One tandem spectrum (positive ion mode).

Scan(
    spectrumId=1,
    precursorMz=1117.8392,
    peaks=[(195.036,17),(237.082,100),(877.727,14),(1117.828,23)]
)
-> Unassigned. Eluted at 621 s.

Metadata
Source: Homo sapiens
Sample: clinical group: bipolar disorder (type I); method: positive mode QTOF; material: fasted plasma
Title: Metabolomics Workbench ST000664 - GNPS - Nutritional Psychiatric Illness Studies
